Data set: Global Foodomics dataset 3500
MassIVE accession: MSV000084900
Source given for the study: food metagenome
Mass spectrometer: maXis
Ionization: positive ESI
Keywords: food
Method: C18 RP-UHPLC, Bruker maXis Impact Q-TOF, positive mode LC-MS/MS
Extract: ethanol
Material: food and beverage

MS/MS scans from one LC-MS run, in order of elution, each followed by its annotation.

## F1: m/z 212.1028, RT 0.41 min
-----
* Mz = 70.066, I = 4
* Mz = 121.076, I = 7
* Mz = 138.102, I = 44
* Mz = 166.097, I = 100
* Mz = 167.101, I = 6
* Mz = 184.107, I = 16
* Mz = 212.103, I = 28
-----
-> C9H14N3O3+; most likely C9H13N3O3 as [M+H]+. No structure assigned. Class: Carboxylic acids and derivatives.
Fragment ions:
212.103 precursor
184.107 C8H14N3O2+ (CO lost)
166.097 C8H12N3O+ (CH2O2 lost)
138.102 C7H12N3+ (C2H2O3 lost)
121.076 C7H9N2+ (C2H5NO3 lost)
70.066 C4H8N+ (C5H6N2O3 lost)

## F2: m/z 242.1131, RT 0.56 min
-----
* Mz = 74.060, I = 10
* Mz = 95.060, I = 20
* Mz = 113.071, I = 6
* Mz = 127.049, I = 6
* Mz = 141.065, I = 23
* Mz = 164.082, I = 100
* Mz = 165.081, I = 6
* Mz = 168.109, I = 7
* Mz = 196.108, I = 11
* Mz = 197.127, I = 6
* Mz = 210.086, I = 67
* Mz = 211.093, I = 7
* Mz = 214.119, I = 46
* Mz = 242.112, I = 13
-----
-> C10H16N3O4+; most likely C10H15N3O4 as [M+H]+. No structure assigned.
Candidates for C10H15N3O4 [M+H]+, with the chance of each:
COCC(NC(=O)C1CCCN1C#N)C(=O)O (in silico) 0.08
2-imino-3-methylene-5-(carboxy-threoninyl)pyrrolidine, C=C1CC(C(=O)NC(C(=O)O)C(C)O)NC1=N 0.04
other 0.88
Fragment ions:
242.112 precursor
214.119 C9H16N3O3+ (CO lost)
210.086 C9H12N3O3+ (CH4O lost)
196.108 C9H14N3O2+ (CH2O2 lost)
164.082 C8H10N3O+ (C2H6O3 lost)
141.065 C6H9N2O2+ (C4H7NO2 lost)
127.049 C5H7N2O2+ (C5H9NO2 lost)
113.071 C5H9N2O+ (C5H7NO3 lost)
95.060 C5H7N2+ (C5H9NO4 lost)
74.060 C3H8NO+ (C7H8N2O3 lost)

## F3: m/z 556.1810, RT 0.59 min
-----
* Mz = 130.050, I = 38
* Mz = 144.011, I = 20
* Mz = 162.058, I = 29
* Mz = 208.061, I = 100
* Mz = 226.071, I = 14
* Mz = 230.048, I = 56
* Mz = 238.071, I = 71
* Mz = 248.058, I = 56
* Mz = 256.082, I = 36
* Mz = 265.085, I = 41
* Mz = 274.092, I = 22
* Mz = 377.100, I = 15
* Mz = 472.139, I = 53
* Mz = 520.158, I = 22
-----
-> C20H34N3O13S+; most likely C20H33N3O13S as [M+H]+. No structure assigned.
Fragment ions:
520.158 C20H30N3O11S+ (2 H2O lost)
238.071 C11H12NO5+
208.061 C10H10NO4+
162.058 C6H12NO2S+
144.011 C5H6NO2S+
130.050 C5H8NO3+

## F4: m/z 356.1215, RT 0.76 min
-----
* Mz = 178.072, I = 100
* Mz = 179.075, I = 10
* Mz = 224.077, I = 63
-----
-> C13H18N5O7+; most likely C13H17N5O7 as [M+H]+. No structure assigned.
Candidates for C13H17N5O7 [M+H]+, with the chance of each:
CC(Nc1nc(O)c2ncn(C3OC(CO)C(O)C3O)c2n1)C(=O)O 0.41
CC(C(=O)O)C12N=CN(C3OC(CO)C(O)C3O)C1=NC(=N)NC2=O 0.04
other 0.55
Fragment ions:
224.077 C8H10N5O3+ (C5H8O4 lost)

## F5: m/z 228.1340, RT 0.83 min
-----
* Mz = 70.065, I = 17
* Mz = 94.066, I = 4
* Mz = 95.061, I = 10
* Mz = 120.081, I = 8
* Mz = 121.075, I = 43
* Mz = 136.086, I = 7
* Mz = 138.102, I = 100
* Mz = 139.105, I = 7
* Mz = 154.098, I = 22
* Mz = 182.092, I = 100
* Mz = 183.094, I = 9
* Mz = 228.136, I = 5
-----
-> Tentative composition C10H18N3O3+.
Fragment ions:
228.136 precursor
182.092 C8H12N3O2+ (C2H6O lost)
154.098 C7H12N3O+ (C3H6O2 lost)
138.102 C7H12N3+ (C3H6O3 lost)
136.086 C7H10N3+ (C3H8O3 lost)
121.075 C7H9N2+ (C3H9NO3 lost)
120.081 C8H10N+ (C2H8N2O3 lost)
95.061 C5H7N2+ (C5H11NO3 lost)
94.066 C6H8N+ (C4H10N2O3 lost)
70.065 C4H8N+ (C6H10N2O3 lost)

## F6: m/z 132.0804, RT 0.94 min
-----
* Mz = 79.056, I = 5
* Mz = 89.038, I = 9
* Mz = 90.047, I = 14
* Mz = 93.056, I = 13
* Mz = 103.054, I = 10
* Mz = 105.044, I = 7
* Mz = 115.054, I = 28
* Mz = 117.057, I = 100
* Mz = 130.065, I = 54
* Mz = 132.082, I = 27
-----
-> Composition C9H10N+; not identified further. Possibly formed in the source.
Fragment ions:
132.082 precursor
115.054 C9H7+ (NH3 lost)
103.054 C8H7+ (CH3N lost)
89.038 C7H5+ (C2H5N lost)

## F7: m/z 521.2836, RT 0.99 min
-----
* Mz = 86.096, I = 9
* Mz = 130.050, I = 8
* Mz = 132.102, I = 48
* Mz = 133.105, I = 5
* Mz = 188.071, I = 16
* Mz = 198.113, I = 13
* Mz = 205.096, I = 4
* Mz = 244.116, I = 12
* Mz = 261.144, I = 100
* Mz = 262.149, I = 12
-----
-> Composition C22H41N4O10+; not identified further.
Fragment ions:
261.144 C11H21N2O5+
244.116 C11H18NO5+
205.096 C11H13N2O2+
198.113 C10H16NO3+
188.071 C11H10NO2+
132.102 C6H14NO2+
130.050 C5H8NO3+
86.096 C5H12N+

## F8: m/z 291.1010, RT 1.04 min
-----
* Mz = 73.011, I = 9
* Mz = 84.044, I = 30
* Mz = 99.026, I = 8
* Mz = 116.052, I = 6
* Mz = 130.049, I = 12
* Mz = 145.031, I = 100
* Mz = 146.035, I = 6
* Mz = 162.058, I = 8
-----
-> Composition C11H19N2O5S+; not identified further.
Fragment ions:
162.058 C6H12NO2S+ (C5H7NO3 lost)
145.031 C6H9O2S+ (C5H10N2O3 lost)
130.049 C5H8NO3+ (C6H11NO2S lost)
116.052 C5H10NS+ (C6H9NO5 lost)
99.026 C5H7S+ (C6H12N2O5 lost)
84.044 C4H6NO+
73.011 C3H5S+

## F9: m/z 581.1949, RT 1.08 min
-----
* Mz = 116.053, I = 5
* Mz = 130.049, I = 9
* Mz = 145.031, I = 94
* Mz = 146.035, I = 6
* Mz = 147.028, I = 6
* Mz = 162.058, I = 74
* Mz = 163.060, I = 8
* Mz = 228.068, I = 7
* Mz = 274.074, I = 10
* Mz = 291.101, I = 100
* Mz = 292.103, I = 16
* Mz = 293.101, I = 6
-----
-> Composition C22H37N4O10S2+; not identified further.
Fragment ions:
162.058 C6H12NO2S+
145.031 C6H9O2S+
130.049 C5H8NO3+
116.053 C5H10NS+

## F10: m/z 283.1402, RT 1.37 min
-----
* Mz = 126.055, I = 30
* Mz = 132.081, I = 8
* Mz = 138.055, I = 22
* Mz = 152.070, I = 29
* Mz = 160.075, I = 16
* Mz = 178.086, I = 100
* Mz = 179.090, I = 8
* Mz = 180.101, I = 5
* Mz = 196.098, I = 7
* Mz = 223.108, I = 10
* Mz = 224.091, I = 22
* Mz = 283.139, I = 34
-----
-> C12H19N4O4+; most likely C12H18N4O4 as [M+H]+. No structure assigned.
Fragment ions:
283.139 precursor
224.091 C11H14NO4+ (CH5N3 lost)
223.108 C11H15N2O3+ (CH4N2O lost)
180.101 C10H14NO2+ (C2H5N3O2 lost)
178.086 C10H12NO2+ (C2H7N3O2 lost)
160.075 C10H10NO+ (C2H9N3O3 lost)
152.070 C8H10NO2+ (C4H9N3O2 lost)
138.055 C7H8NO2+ (C5H11N3O2 lost)
132.081 C9H10N+ (C3H9N3O4 lost)
126.055 C6H8NO2+ (C6H11N3O2 lost)

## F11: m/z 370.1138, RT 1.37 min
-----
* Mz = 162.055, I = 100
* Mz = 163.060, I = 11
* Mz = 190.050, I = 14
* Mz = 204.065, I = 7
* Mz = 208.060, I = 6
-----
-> C16H20NO9+; most likely C16H19NO9 as [M+H]+. No structure assigned.
Fragment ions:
208.060 C10H10NO4+ (C6H10O5 lost)
204.065 C11H10NO3+ (C5H10O6 lost)
190.050 C10H8NO3+ (C6H12O6 lost)
162.055 C9H8NO2+

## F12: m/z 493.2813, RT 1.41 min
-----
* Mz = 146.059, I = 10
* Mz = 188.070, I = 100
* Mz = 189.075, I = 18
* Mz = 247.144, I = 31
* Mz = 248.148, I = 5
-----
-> Composition C28H37N4O4+; not identified further.
Candidates, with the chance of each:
Hypaphorine, C[N+](C)(C)C(Cc1c[nH]c2ccccc12)C(=O)O as [2M+H]+ 0.30
3-(1H-indol-3-yl)-2-(propylamino)propanoic acid, CCCNC(Cc1c[nH]c2ccccc12)C(=O)O as [2M+H]+ 0.20
3-(1H-indol-3-yl)-2-(propan-2-ylamino)propanoic acid, CC(C)NC(Cc1c[nH]c2ccccc12)C(=O)O as [2M+H]+ 0.08
3-(1H-indol-3-yl)-3-(propan-2-ylamino)propanoic acid, CC(C)NC(CC(=O)O)c1c[nH]c2ccccc12 as [2M+H]+ 0.03
other 0.39
Fragment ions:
247.144 C14H19N2O2+
188.070 C11H10NO2+
146.059 C9H8NO+

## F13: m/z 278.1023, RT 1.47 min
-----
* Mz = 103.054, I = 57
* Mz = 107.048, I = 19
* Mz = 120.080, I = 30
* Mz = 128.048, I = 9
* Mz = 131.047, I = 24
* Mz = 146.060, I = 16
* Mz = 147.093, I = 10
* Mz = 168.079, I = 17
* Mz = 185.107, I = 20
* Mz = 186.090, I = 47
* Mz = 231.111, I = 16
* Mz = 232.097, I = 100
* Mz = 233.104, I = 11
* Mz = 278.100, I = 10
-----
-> C14H16NO5+; most likely C14H15NO5 as [M+H]+. No structure assigned.
Candidates, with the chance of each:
O=C(O)C1CCC(=O)N1C(Cc1ccccc1)C(=O)O as [M+H]+ (in silico) 0.15
O=C(O)C1CC(=O)N(C(Cc2ccccc2)C(=O)O)C1 as [M+H]+ 0.08
2-[[(1R)-1-carboxy-2-phenylethyl]amino]pentanedioic acid, O=C(O)CCC(NC(Cc1ccccc1)C(=O)O)C(=O)O as [M+H-H2O]+ 0.03
other 0.74
Fragment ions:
278.100 precursor
232.097 C13H14NO3+ (CH2O2 lost)
186.090 C12H12NO+ (C2H4O4 lost)
168.079 C12H10N+ (C2H6O5 lost)
146.060 C9H8NO+ (C5H8O4 lost)
131.047 C9H7O+ (C5H9NO4 lost)
128.048 C9H6N+ (C5H10O5 lost)
120.080 C8H10N+ (C6H6O5 lost)
107.048 C7H7O+ (C7H9NO4 lost)
103.054 C8H7+ (C6H9NO5 lost)

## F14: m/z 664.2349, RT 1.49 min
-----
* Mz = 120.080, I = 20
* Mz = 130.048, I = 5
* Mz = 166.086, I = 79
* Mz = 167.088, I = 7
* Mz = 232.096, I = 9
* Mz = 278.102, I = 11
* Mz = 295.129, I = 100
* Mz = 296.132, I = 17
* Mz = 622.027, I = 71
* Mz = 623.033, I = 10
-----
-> No confident match or formula.

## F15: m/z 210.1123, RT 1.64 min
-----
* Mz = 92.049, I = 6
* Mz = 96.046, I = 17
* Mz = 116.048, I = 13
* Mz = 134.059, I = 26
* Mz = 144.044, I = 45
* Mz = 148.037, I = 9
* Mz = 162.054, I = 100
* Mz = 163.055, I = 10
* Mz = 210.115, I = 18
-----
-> Composition C11H16NO3+; not identified further.
Fragment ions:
162.054 C9H8NO2+ (C2H8O lost)
148.037 C8H6NO2+ (C3H10O lost)
144.044 C9H6NO+ (C2H10O2 lost)
134.059 C8H8NO+ (C3H8O2 lost)
116.048 C8H6N+ (C3H10O3 lost)
92.049 C6H6N+ (C5H10O3 lost)

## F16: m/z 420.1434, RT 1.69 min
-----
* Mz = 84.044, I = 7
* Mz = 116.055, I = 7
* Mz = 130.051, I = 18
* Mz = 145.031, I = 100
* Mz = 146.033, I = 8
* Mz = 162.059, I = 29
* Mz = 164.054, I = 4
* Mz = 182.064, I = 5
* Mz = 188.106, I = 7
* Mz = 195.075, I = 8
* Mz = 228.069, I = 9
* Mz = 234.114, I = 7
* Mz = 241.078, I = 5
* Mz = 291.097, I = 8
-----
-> C16H26N3O8S+; most likely C16H25N3O8S as [M+H]+. No structure assigned. Class: Carboxylic acids and derivatives.
Candidates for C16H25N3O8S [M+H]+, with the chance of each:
C=CCSCC(NC(=O)CCC(NC(=O)CCC(N)C(=O)O)C(=O)O)C(=O)O (in silico) 0.22
other 0.78
Fragment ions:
291.097 C14H15N2O5+ (C2H11NO3S lost)
241.078 C14H13N2S+ (C2H13NO8 lost)
234.114 C10H20NO3S+ (C6H6N2O5 lost)
195.075 C9H11N2O3+
188.106 C12H14NO+
162.059 C6H12NO2S+
145.031 C6H9O2S+
130.051 C5H8NO3+
84.044 C4H6NO+

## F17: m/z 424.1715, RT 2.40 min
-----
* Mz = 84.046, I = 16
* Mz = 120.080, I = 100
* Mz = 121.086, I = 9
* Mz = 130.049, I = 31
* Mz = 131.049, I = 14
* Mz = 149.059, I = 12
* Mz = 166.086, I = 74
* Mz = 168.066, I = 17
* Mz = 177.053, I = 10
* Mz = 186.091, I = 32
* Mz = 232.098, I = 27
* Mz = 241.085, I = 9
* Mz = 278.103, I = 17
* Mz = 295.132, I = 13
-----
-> C19H26N3O8+; most likely C19H25N3O8 as [M+H]+. No structure assigned.
Candidates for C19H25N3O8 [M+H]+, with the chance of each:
NC(CCC(=O)NC(CCC(=O)NC(Cc1ccccc1)C(=O)O)C(=O)O)C(=O)O (in silico) 0.17
NC(CCC(=O)NC(CCC(=O)O)C(=O)NC(Cc1ccccc1)C(=O)O)C(=O)O (in silico) 0.03
other 0.80
Fragment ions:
278.103 C14H16NO5+ (C5H10N2O3 lost)
241.085 C15H13O3+ (C4H13N3O5 lost)
186.091 C12H12NO+
168.066 C8H10NO3+
166.086 C9H12NO2+
149.059 C9H9O2+
131.049 C9H7O+
130.049 C5H8NO3+
120.080 C8H10N+
84.046 C4H6NO+

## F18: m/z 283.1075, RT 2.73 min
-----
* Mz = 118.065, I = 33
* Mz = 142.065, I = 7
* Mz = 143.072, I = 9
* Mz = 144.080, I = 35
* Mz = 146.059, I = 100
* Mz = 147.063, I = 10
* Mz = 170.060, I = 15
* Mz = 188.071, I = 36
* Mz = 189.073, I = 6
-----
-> Composition C16H15N2O3+; not identified further.
Candidates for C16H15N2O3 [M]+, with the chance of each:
O=C(O)C(Cc1c[nH]c2ccccc12)[n+]1cccc(O)c1 (in silico) 0.23
other 0.77
Fragment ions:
188.071 C11H10NO2+ (C5H5NO lost)
170.060 C11H8NO+ (C5H7NO2 lost)
146.059 C9H8NO+ (C7H7NO2 lost)
144.080 C10H10N+ (C6H5NO3 lost)
142.065 C10H8N+ (C6H7NO3 lost)
118.065 C8H8N+ (C8H7NO3 lost)

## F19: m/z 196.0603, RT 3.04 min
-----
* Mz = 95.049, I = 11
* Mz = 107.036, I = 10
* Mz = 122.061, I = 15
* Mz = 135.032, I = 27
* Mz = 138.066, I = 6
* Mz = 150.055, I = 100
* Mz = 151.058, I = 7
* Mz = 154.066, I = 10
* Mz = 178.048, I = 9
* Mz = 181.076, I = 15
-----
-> C9H10NO4+; most likely C9H9NO4 as [M+H]+. No structure assigned.
Candidates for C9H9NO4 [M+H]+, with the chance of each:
2-Hydroxy-7-methoxy-2H-1,4-benzoxazin-3(4H)-one, COc1ccc2c(c1)OC(O)C(=O)N2 0.29
other 0.71
Fragment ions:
178.048 C9H8NO3+ (H2O lost)
150.055 C8H8NO2+ (CH2O2 lost)
122.061 C7H8NO+ (C2H2O3 lost)
95.049 C6H7O+ (C3H3NO3 lost)

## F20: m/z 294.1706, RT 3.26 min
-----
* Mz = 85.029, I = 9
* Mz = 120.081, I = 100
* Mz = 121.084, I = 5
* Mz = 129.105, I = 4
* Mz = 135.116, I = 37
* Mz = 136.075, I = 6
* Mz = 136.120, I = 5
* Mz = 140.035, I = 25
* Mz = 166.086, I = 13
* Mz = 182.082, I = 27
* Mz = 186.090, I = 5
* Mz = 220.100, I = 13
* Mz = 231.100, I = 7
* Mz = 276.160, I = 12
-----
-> Tentative composition C16H24NO4+.
Fragment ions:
276.160 C16H22NO3+ (H2O lost)
231.100 C14H15O3+ (C2H9NO lost)
182.082 C9H12NO3+ (C7H12O lost)
166.086 C9H12NO2+ (C7H12O2 lost)
140.035 C6H6NO3+ (C10H18O lost)
136.075 C8H10NO+ (C8H14O3 lost)
135.116 C10H15+ (C6H9NO4 lost)
120.081 C8H10N+ (C8H14O4 lost)
85.029 C4H5O2+

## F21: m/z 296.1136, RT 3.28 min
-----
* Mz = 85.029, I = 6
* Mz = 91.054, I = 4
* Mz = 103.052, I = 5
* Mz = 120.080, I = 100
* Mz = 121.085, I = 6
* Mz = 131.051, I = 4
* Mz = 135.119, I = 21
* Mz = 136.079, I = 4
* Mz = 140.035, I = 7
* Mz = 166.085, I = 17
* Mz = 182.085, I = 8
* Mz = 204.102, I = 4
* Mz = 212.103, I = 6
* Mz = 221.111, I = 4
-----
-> C14H18NO6+; most likely C14H17NO6 as [M+H]+. No structure assigned. Class: Carboxylic acids and derivatives.
Candidates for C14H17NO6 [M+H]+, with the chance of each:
O=C(CCC(O)C(=O)O)NC(Cc1ccccc1)C(=O)O (in silico) 0.20
2-[[(1R)-1-carboxy-2-phenylethyl]amino]pentanedioic acid, O=C(O)CCC(NC(Cc1ccccc1)C(=O)O)C(=O)O 0.03
other 0.77
Fragment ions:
204.102 C12H14NO2+ (C2H4O4 lost)
166.085 C9H12NO2+ (C5H6O4 lost)
120.080 C8H10N+ (C6H8O6 lost)
91.054 C7H7+
85.029 C4H5O2+

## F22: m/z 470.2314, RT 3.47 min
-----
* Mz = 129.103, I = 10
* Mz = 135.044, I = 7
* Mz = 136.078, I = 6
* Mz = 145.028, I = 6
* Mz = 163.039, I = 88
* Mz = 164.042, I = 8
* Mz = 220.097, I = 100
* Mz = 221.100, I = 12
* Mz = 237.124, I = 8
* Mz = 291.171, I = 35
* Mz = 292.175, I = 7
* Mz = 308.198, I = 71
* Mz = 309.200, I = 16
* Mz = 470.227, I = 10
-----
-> C25H31N3O6, [M+H]+: Di-caffeoyl-spermidine or an isomer (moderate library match). O=C(C=Cc1ccc(O)c(O)c1)NCCCCNCCCNC(=O)C=Cc1ccc(O)c(O)c1.
Fragment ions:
470.227 precursor
220.097 C12H14NO3+
163.039 C9H7O3+

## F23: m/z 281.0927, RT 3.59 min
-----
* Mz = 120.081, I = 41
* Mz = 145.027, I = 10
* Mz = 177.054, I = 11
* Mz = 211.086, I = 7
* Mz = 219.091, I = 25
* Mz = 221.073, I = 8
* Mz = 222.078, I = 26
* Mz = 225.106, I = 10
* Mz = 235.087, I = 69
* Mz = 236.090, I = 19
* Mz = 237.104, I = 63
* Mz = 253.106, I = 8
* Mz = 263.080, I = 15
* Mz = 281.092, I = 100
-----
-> C16H13N2O3+; most likely C16H12N2O3 as [M+H]+. No structure assigned.
Fragment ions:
281.092 precursor
263.080 C16H11N2O2+ (H2O lost)
237.104 C15H13N2O+ (CO2 lost)
235.087 C15H11N2O+ (CH2O2 lost)
219.091 C15H11N2+ (CH2O3 lost)
211.086 C13H11N2O+ (C3H2O2 lost)
177.054 C10H9O3+ (C6H4N2 lost)
145.027 C9H5O2+ (C7H8N2O lost)

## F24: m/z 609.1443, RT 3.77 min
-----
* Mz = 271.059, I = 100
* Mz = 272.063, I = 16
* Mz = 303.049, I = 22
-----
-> Composition C27H29O16+; not identified further.
Fragment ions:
303.049 C15H11O7+
271.059 C15H11O5+

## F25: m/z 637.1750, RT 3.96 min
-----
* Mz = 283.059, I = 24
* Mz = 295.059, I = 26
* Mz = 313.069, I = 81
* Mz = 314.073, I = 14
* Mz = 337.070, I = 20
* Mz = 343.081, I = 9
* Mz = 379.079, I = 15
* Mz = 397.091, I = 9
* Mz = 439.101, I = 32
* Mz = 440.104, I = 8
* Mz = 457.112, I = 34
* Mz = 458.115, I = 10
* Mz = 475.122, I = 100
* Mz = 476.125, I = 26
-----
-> C29H33O16+; most likely C29H32O16 as [M+H]+. No structure assigned.
Fragment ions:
475.122 C23H23O11+ (C6H10O5 lost)
457.112 C23H21O10+ (C6H12O6 lost)
439.101 C23H19O9+ (C6H14O7 lost)
397.091 C21H17O8+
379.079 C21H15O7+
343.081 C18H15O7+
337.070 C19H13O6+
313.069 C17H13O6+
295.059 C17H11O5+
283.059 C16H11O5+

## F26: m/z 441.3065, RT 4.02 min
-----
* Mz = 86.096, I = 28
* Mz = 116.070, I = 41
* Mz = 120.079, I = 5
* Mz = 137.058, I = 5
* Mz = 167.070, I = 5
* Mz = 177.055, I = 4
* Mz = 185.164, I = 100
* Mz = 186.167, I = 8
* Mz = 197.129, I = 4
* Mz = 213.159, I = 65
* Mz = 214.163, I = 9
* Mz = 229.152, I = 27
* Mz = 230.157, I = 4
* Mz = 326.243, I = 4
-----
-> C22H41N4O5+; most likely C22H40N4O5 as [M+H]+. No structure assigned.
Fragment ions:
326.243 C17H32N3O3+ (C5H9NO2 lost)
229.152 C11H21N2O3+
213.159 C11H21N2O2+
197.129 C10H17N2O2+
185.164 C10H21N2O+
177.055 C10H9O3+
167.070 C9H11O3+
137.058 C8H9O2+
120.079 C8H10N+
116.070 C5H10NO2+
86.096 C5H12N+

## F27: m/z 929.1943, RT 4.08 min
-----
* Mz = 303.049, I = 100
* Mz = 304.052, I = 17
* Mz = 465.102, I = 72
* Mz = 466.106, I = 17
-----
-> Composition C42H41O24+; not identified further.
Fragment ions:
465.102 C21H21O12+
303.049 C15H11O7+

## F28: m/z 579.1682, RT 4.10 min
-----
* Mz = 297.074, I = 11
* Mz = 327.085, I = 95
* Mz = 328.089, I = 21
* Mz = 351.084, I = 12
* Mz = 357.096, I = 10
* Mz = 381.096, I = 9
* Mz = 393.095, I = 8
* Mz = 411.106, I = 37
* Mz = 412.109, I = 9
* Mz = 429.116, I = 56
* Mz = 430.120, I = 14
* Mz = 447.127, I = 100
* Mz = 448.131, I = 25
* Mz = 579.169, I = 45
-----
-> C27H31O14+; most likely C27H30O14 as [M+H]+. No structure assigned.
Fragment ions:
579.169 precursor
447.127 C22H23O10+ (C5H8O4 lost)
429.116 C22H21O9+ (C5H10O5 lost)
411.106 C22H19O8+ (C5H12O6 lost)
381.096 C21H17O7+ (C6H14O7 lost)
357.096 C19H17O7+
351.084 C20H15O6+
327.085 C18H15O6+
297.074 C17H13O5+

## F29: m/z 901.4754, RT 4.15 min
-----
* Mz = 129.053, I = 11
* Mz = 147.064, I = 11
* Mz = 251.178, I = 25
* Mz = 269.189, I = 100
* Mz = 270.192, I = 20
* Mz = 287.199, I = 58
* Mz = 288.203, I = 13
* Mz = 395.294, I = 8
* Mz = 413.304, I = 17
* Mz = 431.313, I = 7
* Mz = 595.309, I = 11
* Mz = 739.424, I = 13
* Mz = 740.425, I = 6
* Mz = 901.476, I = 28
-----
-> Composition C45H73O18+; not identified further. Class: Steroids and steroid derivatives.
Candidates, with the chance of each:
CC(CCC1(O)OC2CC3C4CC=C5CC(O)CC(OC6OC(CO)C(O)C(O)C6O)C5(C)C4CCC3(C)C2C1C)COC1OC(CO)C(O)C(O)C1OC1OC(C)C(O)C(O)C1O as [M+H-H2O]+ 0.15
CC(CCC1(O)OC2CC3C4CC=C5CC(O)CC(OC6OC(CO)C(O)C(O)C6OC6OC(C)C(O)C(O)C6O)C5(C)C4CCC3(C)C2C1C)COC1OC(CO)C(O)C(O)C1O as [M+H-H2O]+ 0.09
CC(CCC1(O)OC2CC3C4=CC=C5CC(OC6OC(CO)C(O)C(O)C6OC6OC(C)C(O)C(O)C6O)CCC5(C)C4CCC3(C)C2C1C)COC1OC(CO)C(O)C(O)C1O as [M+H]+ 0.08
CC1CCC2(OC1)OC1CC3C4CC=C5CC(OC6OC(CO)C(O)C(OC7OC(CO)C(O)C(O)C7O)C6OC6OC(C)C(O)C(O)C6O)CC(O)C5(C)C4CCC3(C)C1C2C as [M+H]+ 0.04
CC(CCC1(O)OC2CC3C4CC=C5CC(OC6OC(CO)C(O)C(O)C6OC6OC(C)C(O)C(O)C6O)CC(O)C5(C)C4CCC3(C)C2C1C)COC1OC(CO)C(O)C(O)C1O as [M+H-H2O]+ (in silico) 0.03
other 0.61
Fragment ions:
901.476 precursor
739.424 C39H63O13+ (C6H10O5 lost)
431.313 C27H43O4+
413.304 C27H41O3+
395.294 C27H39O2+
287.199 C19H27O2+
269.189 C19H25O+
251.178 C19H23+
147.064 C6H11O4+
129.053 C6H9O3+

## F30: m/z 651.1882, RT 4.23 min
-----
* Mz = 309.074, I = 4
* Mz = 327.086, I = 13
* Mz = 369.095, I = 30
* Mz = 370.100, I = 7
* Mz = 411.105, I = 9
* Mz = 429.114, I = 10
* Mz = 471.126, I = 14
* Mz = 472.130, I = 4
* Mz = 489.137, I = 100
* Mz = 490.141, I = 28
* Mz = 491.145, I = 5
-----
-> C30H35O16+; most likely C30H34O16 as [M+H]+. No structure assigned.
Fragment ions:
489.137 C24H25O11+ (C6H10O5 lost)
471.126 C24H23O10+ (C6H12O6 lost)
429.114 C22H21O9+
411.105 C22H19O8+
369.095 C20H17O7+
327.086 C18H15O6+
309.074 C18H13O5+
